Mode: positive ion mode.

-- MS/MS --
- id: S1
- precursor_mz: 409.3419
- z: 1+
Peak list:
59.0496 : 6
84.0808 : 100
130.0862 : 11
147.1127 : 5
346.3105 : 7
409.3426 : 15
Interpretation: C24H45N2O3+; most likely C24H44N2O3 as [M+H]+. No structure assigned. Class: Carboxylic acids and derivatives. Eluted at 6.3 min.
Assigned peaks: 409.3426 C24H45N2O3+ precursor | 346.3105 C23H40NO+ (CH5NO2 lost) | 147.1127 C6H15N2O2+ | 130.0862 C6H12NO2+ | 84.0808 C5H10N+ | 59.0496 C3H7O+

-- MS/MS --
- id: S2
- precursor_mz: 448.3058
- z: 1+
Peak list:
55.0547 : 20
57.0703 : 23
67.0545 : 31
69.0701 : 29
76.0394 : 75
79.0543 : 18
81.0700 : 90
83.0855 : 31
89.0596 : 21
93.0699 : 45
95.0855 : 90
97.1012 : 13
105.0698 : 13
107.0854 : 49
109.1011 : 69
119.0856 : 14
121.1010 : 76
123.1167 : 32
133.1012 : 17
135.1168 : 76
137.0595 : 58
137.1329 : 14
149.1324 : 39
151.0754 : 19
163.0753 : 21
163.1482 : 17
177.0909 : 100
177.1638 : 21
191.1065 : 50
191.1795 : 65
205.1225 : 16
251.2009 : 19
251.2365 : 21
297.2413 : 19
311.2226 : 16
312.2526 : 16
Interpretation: C26H42NO5+; most likely C26H41NO5 as [M+H]+. No structure assigned. Eluted at 6.3 min.
Assigned peaks: 312.2526 C18H34NO3+ | 311.2226 C18H31O4+ | 297.2413 C18H33O3+ | 251.2365 C17H31O+ | 251.2009 C16H27O2+ | 205.1225 C13H17O2+ | 191.1795 C14H23+ | 191.1065 C12H15O2+ | 177.1638 C13H21+ | 177.0909 C11H13O2+ | 163.1482 C12H19+ | 163.0753 C10H11O2+ | 151.0754 C9H11O2+ | 149.1324 C11H17+ | 137.1329 C10H17+ | 137.0595 C8H9O2+ | 135.1168 C10H15+ | 123.1167 C9H15+ | 121.1010 C9H13+ | 119.0856 C9H11+ | 109.1011 C8H13+ | 107.0854 C8H11+ | 105.0698 C8H9+ | 97.1012 C7H13+ | 95.0855 C7H11+ | 93.0699 C7H9+ | 83.0855 C6H11+ | 81.0700 C6H9+ | 79.0543 C6H7+ | 76.0394 C2H6NO2+ | 69.0701 C5H9+ | 67.0545 C5H7+ | 57.0703 C4H9+ | 55.0547 C4H7+
Chance of each structure for C26H41NO5 [M+H]+: 12% Cc1cc(O)cc2c1OC(C)(CCCC(C)CCCC(C)CCC(=O)NCC(=O)O)CC2 (in silico) | 88% none of these

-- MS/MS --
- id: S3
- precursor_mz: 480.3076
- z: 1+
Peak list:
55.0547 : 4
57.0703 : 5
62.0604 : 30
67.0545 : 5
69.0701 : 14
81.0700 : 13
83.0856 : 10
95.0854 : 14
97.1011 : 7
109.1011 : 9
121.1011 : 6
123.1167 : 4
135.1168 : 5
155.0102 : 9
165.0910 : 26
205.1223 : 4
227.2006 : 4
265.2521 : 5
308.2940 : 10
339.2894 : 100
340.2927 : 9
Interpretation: Fragments are those of a lysophosphatidylethanolamine. Mass fits LPE 18:1, C23H46NO7P, as [M+H]+. Eluted at 6.3 min.
Assigned peaks: 339.2894 C21H39O3+ | 308.2940 C20H38NO+ | 265.2521 C18H33O+ | 227.2006 C14H27O2+ | 205.1223 C13H17O2+ | 165.0910 C10H13O2+ | 155.0102 C3H8O5P+ | 135.1168 C10H15+ | 123.1167 C9H15+ | 121.1011 C9H13+ | 109.1011 C8H13+ | 97.1011 C7H13+ | 95.0854 C7H11+ | 83.0856 C6H11+ | 81.0700 C6H9+ | 69.0701 C5H9+ | 67.0545 C5H7+ | 62.0604 C2H8NO+ | 57.0703 C4H9+ | 55.0547 C4H7+

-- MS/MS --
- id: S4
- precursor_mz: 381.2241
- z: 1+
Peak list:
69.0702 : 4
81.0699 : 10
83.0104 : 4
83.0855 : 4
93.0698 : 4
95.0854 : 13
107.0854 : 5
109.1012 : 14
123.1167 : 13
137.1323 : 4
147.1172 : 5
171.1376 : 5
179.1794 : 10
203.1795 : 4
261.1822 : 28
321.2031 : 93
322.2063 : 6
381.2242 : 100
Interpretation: C19H34NaO6+; most likely C19H34O6 as [M+Na]+. No structure assigned. Eluted at 6.3 min.
Assigned peaks: 381.2242 C19H34NaO6+ precursor | 321.2031 C17H30NaO4+ (C2H4O2 lost) | 261.1822 C15H26NaO2+ | 203.1795 C15H23+ | 179.1794 C13H23+ | 171.1376 C10H19O2+ | 147.1172 C11H15+ | 137.1323 C10H17+ | 123.1167 C9H15+ | 109.1012 C8H13+ | 107.0854 C8H11+ | 95.0854 C7H11+ | 93.0698 C7H9+ | 83.0855 C6H11+ | 83.0104 C2H4NaO2+ | 81.0699 C6H9+ | 69.0702 C5H9+

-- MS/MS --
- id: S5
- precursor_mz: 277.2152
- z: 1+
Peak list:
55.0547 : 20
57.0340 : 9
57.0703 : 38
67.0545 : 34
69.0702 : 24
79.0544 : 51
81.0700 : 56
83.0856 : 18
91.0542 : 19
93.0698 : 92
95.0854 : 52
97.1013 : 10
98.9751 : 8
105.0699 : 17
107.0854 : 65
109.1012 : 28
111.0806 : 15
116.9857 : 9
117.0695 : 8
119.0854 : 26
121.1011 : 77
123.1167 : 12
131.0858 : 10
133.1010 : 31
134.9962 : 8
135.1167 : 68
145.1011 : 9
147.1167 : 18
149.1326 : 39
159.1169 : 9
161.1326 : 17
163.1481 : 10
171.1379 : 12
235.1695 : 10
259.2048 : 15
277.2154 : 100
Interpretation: Lipid FA 18:3;O (C18H30O3, [M+H-H2O]+), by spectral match. The places of the oxygens and of any double bond are not determined. Belongs to fatty acid. Eluted at 6.3 min.
Assigned peaks: 277.2154 C18H29O2+ precursor | 259.2048 C18H27O+ (H2O lost) | 235.1695 C15H23O2+ (C3H6 lost) | 163.1481 C12H19+ | 161.1326 C12H17+ | 159.1169 C12H15+ | 149.1326 C11H17+ | 147.1167 C11H15+ | 145.1011 C11H13+ | 135.1167 C10H15+ | 131.0858 C10H11+ | 123.1167 C9H15+ | 121.1011 C9H13+ | 119.0854 C9H11+ | 117.0695 C9H9+ | 111.0806 C7H11O+ | 109.1012 C8H13+ | 107.0854 C8H11+ | 105.0699 C8H9+ | 97.1013 C7H13+ | 95.0854 C7H11+ | 93.0698 C7H9+ | 91.0542 C7H7+ | 83.0856 C6H11+ | 81.0700 C6H9+ | 79.0544 C6H7+ | 69.0702 C5H9+ | 67.0545 C5H7+ | 57.0703 C4H9+ | 55.0547 C4H7+

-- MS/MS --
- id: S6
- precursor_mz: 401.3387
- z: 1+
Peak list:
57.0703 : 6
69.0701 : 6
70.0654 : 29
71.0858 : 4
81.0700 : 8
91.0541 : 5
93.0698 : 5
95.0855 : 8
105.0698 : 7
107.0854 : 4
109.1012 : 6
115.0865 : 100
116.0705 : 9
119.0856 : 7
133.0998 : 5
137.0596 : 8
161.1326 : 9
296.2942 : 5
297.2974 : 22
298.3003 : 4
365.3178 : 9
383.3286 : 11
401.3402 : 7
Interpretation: Precursor ion composition C22H45N2O4+; no structure assigned. Eluted at 6.4 min.
Assigned peaks: 401.3402 C22H45N2O4+ precursor | 383.3286 C22H43N2O3+ (H2O lost) | 365.3178 C22H41N2O2+ (2 H2O lost) | 296.2942 C19H38NO+ | 161.1326 C12H17+ | 137.0596 C8H9O2+ | 119.0856 C9H11+ | 116.0705 C5H10NO2+ | 115.0865 C5H11N2O+ | 109.1012 C8H13+ | 107.0854 C8H11+ | 105.0698 C8H9+ | 95.0855 C7H11+ | 93.0698 C7H9+ | 91.0541 C7H7+ | 81.0700 C6H9+ | 71.0858 C5H11+ | 70.0654 C4H8N+ | 69.0701 C5H9+ | 57.0703 C4H9+

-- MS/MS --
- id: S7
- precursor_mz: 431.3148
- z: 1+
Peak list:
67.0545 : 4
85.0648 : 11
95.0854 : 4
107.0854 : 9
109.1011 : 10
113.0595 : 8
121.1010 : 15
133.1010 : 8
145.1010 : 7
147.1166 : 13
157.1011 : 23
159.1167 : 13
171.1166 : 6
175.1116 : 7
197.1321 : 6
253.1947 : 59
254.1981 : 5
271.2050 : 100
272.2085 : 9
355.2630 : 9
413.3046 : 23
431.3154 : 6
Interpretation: Ion formula C27H43O4+; adduct and structure open. Class: Steroids and steroid derivatives. Eluted at 6.4 min.
Assigned peaks: 431.3154 C27H43O4+ precursor | 413.3046 C27H41O3+ (H2O lost) | 355.2630 C24H35O2+ (C3H8O2 lost) | 271.2050 C19H27O+ | 253.1947 C19H25+ | 197.1321 C15H17+ | 175.1116 C12H15O+ | 171.1166 C13H15+ | 159.1167 C12H15+ | 157.1011 C12H13+ | 147.1166 C11H15+ | 145.1010 C11H13+ | 121.1010 C9H13+ | 113.0595 C6H9O2+ | 109.1011 C8H13+ | 107.0854 C8H11+ | 95.0854 C7H11+ | 85.0648 C5H9O+ | 67.0545 C5H7+

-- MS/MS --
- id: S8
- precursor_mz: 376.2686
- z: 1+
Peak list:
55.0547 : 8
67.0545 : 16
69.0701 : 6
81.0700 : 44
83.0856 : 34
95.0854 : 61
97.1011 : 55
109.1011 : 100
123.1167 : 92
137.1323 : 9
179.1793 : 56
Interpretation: C19H38NO6+; most likely C19H34O6 as [M+NH4]+. No structure assigned. Eluted at 6.4 min.
Assigned peaks: 179.1793 C13H23+ | 137.1323 C10H17+ | 123.1167 C9H15+ | 109.1011 C8H13+ | 97.1011 C7H13+ | 95.0854 C7H11+ | 83.0856 C6H11+ | 81.0700 C6H9+ | 69.0701 C5H9+ | 67.0545 C5H7+ | 55.0547 C4H7+
Chance of each structure for C19H34O6 [M+NH4]+: 8% (8,10-diacetyloxy-5,7,9-trimethyldecyl) acetate, CC(=O)OCCCCC(C)CC(C)C(OC(C)=O)C(C)COC(C)=O | 6% 2,2-bis(acetyloxymethyl)undecyl acetate, CCCCCCCCCC(COC(C)=O)(COC(C)=O)COC(C)=O | 3% CCCCCCCCCCC(OC(C)=O)C(COC(C)=O)OC(C)=O (in silico) | 83% none of these

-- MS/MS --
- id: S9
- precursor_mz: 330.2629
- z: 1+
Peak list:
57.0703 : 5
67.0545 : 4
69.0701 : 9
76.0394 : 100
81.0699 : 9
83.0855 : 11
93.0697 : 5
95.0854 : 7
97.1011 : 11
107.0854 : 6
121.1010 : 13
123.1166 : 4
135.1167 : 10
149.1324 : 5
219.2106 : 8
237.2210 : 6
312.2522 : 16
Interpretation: 3-hydroxyhexadecanoyl glycine, C18H35NO4, [M+H]+, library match (level 2). SMILES CCCCCCCCCCCCCC(O)CC(=O)NCC(=O)O Chain, branch and double-bond positions are not determined. Compound class: Carboxylic acids and derivatives. Eluted at 6.4 min.
Assigned peaks: 312.2522 C18H34NO3+ (H2O lost) | 237.2210 C16H29O+ (C2H7NO3 lost) | 219.2106 C16H27+ | 149.1324 C11H17+ | 135.1167 C10H15+ | 123.1166 C9H15+ | 121.1010 C9H13+ | 107.0854 C8H11+ | 97.1011 C7H13+ | 95.0854 C7H11+ | 93.0697 C7H9+ | 83.0855 C6H11+ | 81.0699 C6H9+ | 76.0394 C2H6NO2+ | 69.0701 C5H9+ | 67.0545 C5H7+ | 57.0703 C4H9+

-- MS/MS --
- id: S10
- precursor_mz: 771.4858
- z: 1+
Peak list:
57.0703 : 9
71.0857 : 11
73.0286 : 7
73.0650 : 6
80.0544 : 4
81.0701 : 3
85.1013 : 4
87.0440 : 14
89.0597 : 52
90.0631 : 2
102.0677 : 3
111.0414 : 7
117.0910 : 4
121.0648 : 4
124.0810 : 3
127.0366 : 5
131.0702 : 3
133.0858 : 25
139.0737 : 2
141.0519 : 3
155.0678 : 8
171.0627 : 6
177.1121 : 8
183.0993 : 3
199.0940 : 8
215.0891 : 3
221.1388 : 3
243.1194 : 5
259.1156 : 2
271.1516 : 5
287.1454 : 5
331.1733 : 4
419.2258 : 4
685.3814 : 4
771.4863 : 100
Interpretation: C39H72NaO13+; most likely C39H72O13 as [M+Na]+. No structure assigned. Eluted at 6.6 min.
Assigned peaks: 771.4863 C39H72NaO13+ precursor | 287.1454 C12H24NaO6+ | 271.1516 C12H24NaO5+ | 259.1156 C10H20NaO6+ | 243.1194 C10H20NaO5+ | 221.1388 C10H21O5+ | 215.0891 C8H16NaO5+ | 199.0940 C8H16NaO4+ | 183.0993 C8H16NaO3+ | 177.1121 C8H17O4+ | 171.0627 C6H12NaO4+ | 155.0678 C6H12NaO3+ | 141.0519 C5H10NaO3+ | 139.0737 C6H12NaO2+ | 131.0702 C6H11O3+ | 127.0366 C4H8NaO3+ | 121.0648 C8H9O+ | 117.0910 C6H13O2+ | 111.0414 C4H8NaO2+ | 89.0597 C4H9O2+ | 87.0440 C4H7O2+ | 85.1013 C6H13+ | 81.0701 C6H9+ | 73.0650 C4H9O+ | 73.0286 C3H5O2+ | 71.0857 C5H11+ | 57.0703 C4H9+
Chance of each structure for C39H72O13 [M+Na]+: 14% CCCCCCC(C)(C)c1ccc(OCCOCCOCCOCCOCCOCCOCCOCCOCCOCCOCCOCCO)cc1 | 11% CCCCCCCCCc1ccc(OCCOCCOCCOCCOCCOCCOCCOCCOCCOCCOCCOCCO)cc1 | 75% none of these

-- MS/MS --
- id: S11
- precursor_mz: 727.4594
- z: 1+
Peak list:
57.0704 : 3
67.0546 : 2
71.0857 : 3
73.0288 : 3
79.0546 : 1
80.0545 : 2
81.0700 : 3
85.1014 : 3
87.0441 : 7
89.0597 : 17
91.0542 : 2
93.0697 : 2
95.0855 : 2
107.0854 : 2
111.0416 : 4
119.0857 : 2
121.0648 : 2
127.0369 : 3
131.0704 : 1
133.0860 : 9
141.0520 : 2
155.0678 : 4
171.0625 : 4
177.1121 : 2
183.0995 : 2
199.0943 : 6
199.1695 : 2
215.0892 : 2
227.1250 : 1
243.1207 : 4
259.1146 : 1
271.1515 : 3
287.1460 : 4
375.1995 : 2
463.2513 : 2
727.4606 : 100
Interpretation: C37H68NaO12+; most likely C37H68O12 as [M+Na]+. No structure assigned. Eluted at 6.7 min.
Assigned peaks: 727.4606 C37H68NaO12+ precursor | 287.1460 C12H24NaO6+ | 271.1515 C12H24NaO5+ | 259.1146 C10H20NaO6+ | 243.1207 C10H20NaO5+ | 227.1250 C10H20NaO4+ | 215.0892 C8H16NaO5+ | 199.1695 C12H23O2+ | 199.0943 C8H16NaO4+ | 183.0995 C8H16NaO3+ | 177.1121 C8H17O4+ | 171.0625 C6H12NaO4+ | 155.0678 C6H12NaO3+ | 141.0520 C5H10NaO3+ | 131.0704 C6H11O3+ | 127.0369 C4H8NaO3+ | 121.0648 C8H9O+ | 119.0857 C9H11+ | 111.0416 C4H8NaO2+ | 107.0854 C8H11+ | 95.0855 C7H11+ | 93.0697 C7H9+ | 91.0542 C7H7+ | 89.0597 C4H9O2+ | 87.0441 C4H7O2+ | 85.1014 C6H13+ | 81.0700 C6H9+ | 79.0546 C6H7+ | 73.0288 C3H5O2+ | 71.0857 C5H11+ | 67.0546 C5H7+ | 57.0704 C4H9+
Chance of each structure for C37H68O12 [M+Na]+: 11% CCCCCCC(C)(C)c1ccc(OCCOCCOCCOCCOCCOCCOCCOCCOCCOCCOCCO)cc1 | 11% CCCCCCCCCc1ccc(OCCOCCOCCOCCOCCOCCOCCOCCOCCOCCOCCO)cc1 | 78% none of these

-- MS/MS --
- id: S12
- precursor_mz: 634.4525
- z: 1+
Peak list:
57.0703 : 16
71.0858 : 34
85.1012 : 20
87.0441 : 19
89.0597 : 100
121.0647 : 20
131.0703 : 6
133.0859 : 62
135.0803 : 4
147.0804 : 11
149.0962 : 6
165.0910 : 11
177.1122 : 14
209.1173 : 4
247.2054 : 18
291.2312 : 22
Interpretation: Nonoxynol-9, C33H60O10, [M+NH4]+, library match (level 2). SMILES C(CCCCC)CCCc1ccc(OCCOCCOCCOCCOCCOCCOCCOCCOCCO)cc1 Regioisomers cannot be ruled out by MS2. (Phenol ethers). Eluted at 6.7 min.
Assigned peaks: 291.2312 C19H31O2+ (*CCOCCOc1ccc(CCCCCCCCC)cc1) | 247.2054 C17H27O+ (*CCOc1ccc(CCCCCCCCC)cc1) | 209.1173 C12H17O3+ | 177.1122 C8H17O4+ (*CCOCCOCCOCCO) | 165.0910 C10H13O2+ | 149.0962 C10H13O+ | 147.0804 C10H11O+ | 135.0803 C9H11O+ | 131.0703 C6H11O3+ | 121.0647 C8H9O+ | 89.0597 C4H9O2+ (*CCOCCO) | 87.0441 C4H7O2+ | 85.1012 C6H13+ (*CCCCCC) | 71.0858 C5H11+ (*CCCCC) | 57.0703 C4H9+ (*CCCC)

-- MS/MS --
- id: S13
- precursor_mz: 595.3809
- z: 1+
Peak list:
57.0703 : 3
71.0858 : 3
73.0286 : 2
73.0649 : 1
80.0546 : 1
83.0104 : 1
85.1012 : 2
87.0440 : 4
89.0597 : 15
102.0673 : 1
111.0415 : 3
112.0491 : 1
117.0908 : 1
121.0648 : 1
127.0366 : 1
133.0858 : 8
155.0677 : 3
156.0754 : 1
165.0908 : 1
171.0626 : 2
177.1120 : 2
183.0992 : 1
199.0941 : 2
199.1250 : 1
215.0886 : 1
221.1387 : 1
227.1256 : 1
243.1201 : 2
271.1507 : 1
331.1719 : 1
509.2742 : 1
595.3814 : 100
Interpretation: C31H56NaO9+; most likely C31H56O9 as [M+Na]+. No structure assigned. Class: Benzene and substituted derivatives. Eluted at 6.7 min.
Assigned peaks: 595.3814 C31H56NaO9+ precursor | 509.2742 C25H42NaO9+ (C6H14 lost) | 331.1719 C14H28NaO7+ | 271.1507 C12H24NaO5+ | 243.1201 C10H20NaO5+ | 227.1256 C10H20NaO4+ | 215.0886 C8H16NaO5+ | 199.0941 C8H16NaO4+ | 183.0992 C8H16NaO3+ | 171.0626 C6H12NaO4+ | 165.0908 C10H13O2+ | 155.0677 C6H12NaO3+ | 127.0366 C4H8NaO3+ | 121.0648 C8H9O+ | 117.0908 C6H13O2+ | 111.0415 C4H8NaO2+ | 87.0440 C4H7O2+ | 85.1012 C6H13+ | 83.0104 C2H4NaO2+ | 73.0649 C4H9O+ | 73.0286 C3H5O2+ | 71.0858 C5H11+ | 57.0703 C4H9+
Chance of each structure for C31H56O9 [M+Na]+: 20% CCCCCCC(C)(C)c1ccc(OCCOCCOCCOCCOCCOCCOCCOCCO)cc1 | 7% CCCCCCCCCc1ccc(OCCOCCOCCOCCOCCOCCOCCOCCO)cc1 | 73% none of these

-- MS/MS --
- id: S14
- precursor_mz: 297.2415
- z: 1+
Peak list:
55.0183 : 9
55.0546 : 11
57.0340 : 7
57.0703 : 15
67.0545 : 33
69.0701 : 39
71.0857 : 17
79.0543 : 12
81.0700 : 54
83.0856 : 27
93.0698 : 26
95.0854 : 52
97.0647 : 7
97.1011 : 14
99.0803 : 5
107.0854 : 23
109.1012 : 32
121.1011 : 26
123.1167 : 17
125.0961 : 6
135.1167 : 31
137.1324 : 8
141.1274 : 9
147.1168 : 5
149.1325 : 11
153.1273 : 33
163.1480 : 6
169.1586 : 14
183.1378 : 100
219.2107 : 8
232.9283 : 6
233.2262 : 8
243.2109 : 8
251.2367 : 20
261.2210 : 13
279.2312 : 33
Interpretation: Ion formula C18H33O3+; adduct and structure open. Eluted at 6.7 min.
Assigned peaks: 279.2312 C18H31O2+ (H2O lost) | 261.2210 C18H29O+ (2 H2O lost) | 251.2367 C17H31O+ (CH2O2 lost) | 243.2109 C18H27+ (3 H2O lost) | 233.2262 C17H29+ (CH2O2 + H2O lost) | 219.2107 C16H27+ (C2H6O3 lost) | 183.1378 C11H19O2+ | 169.1586 C11H21O+ | 163.1480 C12H19+ | 153.1273 C10H17O+ | 149.1325 C11H17+ | 147.1168 C11H15+ | 141.1274 C9H17O+ | 137.1324 C10H17+ | 135.1167 C10H15+ | 125.0961 C8H13O+ | 123.1167 C9H15+ | 121.1011 C9H13+ | 109.1012 C8H13+ | 107.0854 C8H11+ | 99.0803 C6H11O+ | 97.1011 C7H13+ | 97.0647 C6H9O+ | 95.0854 C7H11+ | 93.0698 C7H9+ | 83.0856 C6H11+ | 81.0700 C6H9+ | 79.0543 C6H7+ | 71.0857 C5H11+ | 69.0701 C5H9+ | 67.0545 C5H7+ | 57.0703 C4H9+ | 57.0340 C3H5O+ | 55.0546 C4H7+ | 55.0183 C3H3O+

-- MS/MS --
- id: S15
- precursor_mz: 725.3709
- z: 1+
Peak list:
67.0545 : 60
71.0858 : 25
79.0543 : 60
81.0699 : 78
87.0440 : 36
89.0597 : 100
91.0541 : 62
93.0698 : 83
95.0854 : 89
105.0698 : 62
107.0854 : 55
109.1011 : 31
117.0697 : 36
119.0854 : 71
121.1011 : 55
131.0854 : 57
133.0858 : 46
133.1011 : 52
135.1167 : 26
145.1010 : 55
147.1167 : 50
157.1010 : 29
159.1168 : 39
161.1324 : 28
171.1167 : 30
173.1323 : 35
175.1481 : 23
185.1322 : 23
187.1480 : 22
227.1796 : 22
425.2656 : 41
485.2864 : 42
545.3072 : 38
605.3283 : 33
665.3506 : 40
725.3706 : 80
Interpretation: C37H57O14+ fits the precursor and fragments; [M+H]+ of C37H56O14. Structure not assigned. Eluted at 6.8 min.
Assigned peaks: 725.3706 C37H57O14+ precursor | 665.3506 C35H53O12+ (C2H4O2 lost) | 605.3283 C33H49O10+ | 227.1796 C17H23+ | 187.1480 C14H19+ | 185.1322 C14H17+ | 175.1481 C13H19+ | 173.1323 C13H17+ | 171.1167 C13H15+ | 161.1324 C12H17+ | 159.1168 C12H15+ | 157.1010 C12H13+ | 147.1167 C11H15+ | 145.1010 C11H13+ | 135.1167 C10H15+ | 131.0854 C10H11+ | 121.1011 C9H13+ | 119.0854 C9H11+ | 117.0697 C9H9+ | 109.1011 C8H13+ | 107.0854 C8H11+ | 105.0698 C8H9+ | 95.0854 C7H11+ | 93.0698 C7H9+ | 91.0541 C7H7+ | 89.0597 C4H9O2+ | 87.0440 C4H7O2+ | 81.0699 C6H9+ | 79.0543 C6H7+ | 71.0858 C5H11+ | 67.0545 C5H7+

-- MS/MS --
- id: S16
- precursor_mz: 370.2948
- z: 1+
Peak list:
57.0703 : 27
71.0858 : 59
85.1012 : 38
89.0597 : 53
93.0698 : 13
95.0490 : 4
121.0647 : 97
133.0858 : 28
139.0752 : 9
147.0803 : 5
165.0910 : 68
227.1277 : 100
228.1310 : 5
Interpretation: C21H40NO4+; most likely C21H36O4 as [M+NH4]+. No structure assigned. Class: Phenol ethers. Eluted at 6.8 min.
Assigned peaks: 227.1277 C12H19O4+ | 165.0910 C10H13O2+ | 147.0803 C10H11O+ | 139.0752 C8H11O2+ | 121.0647 C8H9O+ | 95.0490 C6H7O+ | 93.0698 C7H9+ | 85.1012 C6H13+ | 71.0858 C5H11+ | 57.0703 C4H9+
Chance of each structure for C21H36O4 [M+NH4]+: 29% CCCCCCC(C)(C)c1ccc(OCCOCCOCCO)cc1 | 71% none of these

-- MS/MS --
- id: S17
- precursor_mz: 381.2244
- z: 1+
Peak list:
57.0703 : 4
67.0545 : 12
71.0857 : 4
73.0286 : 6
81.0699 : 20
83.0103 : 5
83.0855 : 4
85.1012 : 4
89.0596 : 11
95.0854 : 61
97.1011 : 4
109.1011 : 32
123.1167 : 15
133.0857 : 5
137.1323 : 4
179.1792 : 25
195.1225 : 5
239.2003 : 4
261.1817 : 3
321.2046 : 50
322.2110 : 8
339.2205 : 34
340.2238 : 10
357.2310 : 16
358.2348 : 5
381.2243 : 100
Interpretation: C19H34NaO6+; most likely C19H34O6 as [M+Na]+. No structure assigned. Eluted at 6.8 min.
Assigned peaks: 381.2243 C19H34NaO6+ precursor | 321.2046 C17H30NaO4+ (C2H4O2 lost) | 261.1817 C15H26NaO2+ | 239.2003 C15H27O2+ | 195.1225 C8H19O5+ | 179.1792 C13H23+ | 137.1323 C10H17+ | 123.1167 C9H15+ | 109.1011 C8H13+ | 97.1011 C7H13+ | 95.0854 C7H11+ | 89.0596 C4H9O2+ | 85.1012 C6H13+ | 83.0855 C6H11+ | 83.0103 C2H4NaO2+ | 81.0699 C6H9+ | 73.0286 C3H5O2+ | 71.0857 C5H11+ | 67.0545 C5H7+ | 57.0703 C4H9+
Chance of each structure for C19H34O6 [M+Na]+: 10% CCCCCCCCCCC(OC(C)=O)C(COC(C)=O)OC(C)=O (in silico) | 7% (8,10-diacetyloxy-5,7,9-trimethyldecyl) acetate, CC(=O)OCCCCC(C)CC(C)C(OC(C)=O)C(C)COC(C)=O | 3% 2,2-bis(acetyloxymethyl)undecyl acetate, CCCCCCCCCC(COC(C)=O)(COC(C)=O)COC(C)=O | 80% none of these

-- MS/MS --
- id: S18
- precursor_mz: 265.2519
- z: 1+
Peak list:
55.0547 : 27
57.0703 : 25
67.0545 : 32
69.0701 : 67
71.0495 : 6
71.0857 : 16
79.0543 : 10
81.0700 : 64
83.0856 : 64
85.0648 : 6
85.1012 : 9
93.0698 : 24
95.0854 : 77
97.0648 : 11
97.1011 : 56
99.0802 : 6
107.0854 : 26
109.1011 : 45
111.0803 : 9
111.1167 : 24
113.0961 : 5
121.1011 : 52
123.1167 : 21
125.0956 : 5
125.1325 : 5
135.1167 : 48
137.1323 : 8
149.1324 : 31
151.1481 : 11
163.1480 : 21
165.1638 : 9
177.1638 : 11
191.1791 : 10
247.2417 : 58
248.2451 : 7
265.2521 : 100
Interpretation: Ion formula C18H33O+; adduct and structure open. Class: Fatty Acyls. Eluted at 6.8 min.
Assigned peaks: 265.2521 C18H33O+ precursor | 247.2417 C18H31+ (H2O lost) | 191.1791 C14H23+ (C4H10O lost) | 177.1638 C13H21+ (C5H12O lost) | 165.1638 C12H21+ | 163.1480 C12H19+ | 151.1481 C11H19+ | 149.1324 C11H17+ | 137.1323 C10H17+ | 135.1167 C10H15+ | 125.1325 C9H17+ | 125.0956 C8H13O+ | 123.1167 C9H15+ | 121.1011 C9H13+ | 113.0961 C7H13O+ | 111.1167 C8H15+ | 111.0803 C7H11O+ | 109.1011 C8H13+ | 107.0854 C8H11+ | 99.0802 C6H11O+ | 97.1011 C7H13+ | 97.0648 C6H9O+ | 95.0854 C7H11+ | 93.0698 C7H9+ | 85.1012 C6H13+ | 85.0648 C5H9O+ | 83.0856 C6H11+ | 81.0700 C6H9+ | 79.0543 C6H7+ | 71.0857 C5H11+ | 71.0495 C4H7O+ | 69.0701 C5H9+ | 67.0545 C5H7+ | 57.0703 C4H9+ | 55.0547 C4H7+

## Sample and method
Species: Homo sapiens
Acquired on: Q Exactive
Study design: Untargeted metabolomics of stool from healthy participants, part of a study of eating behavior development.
Extract: ethanol-water (9:1)
Method: C18 RP-UHPLC, Q Exactive, positive mode
Clinical group: healthy
Material: stool
Title: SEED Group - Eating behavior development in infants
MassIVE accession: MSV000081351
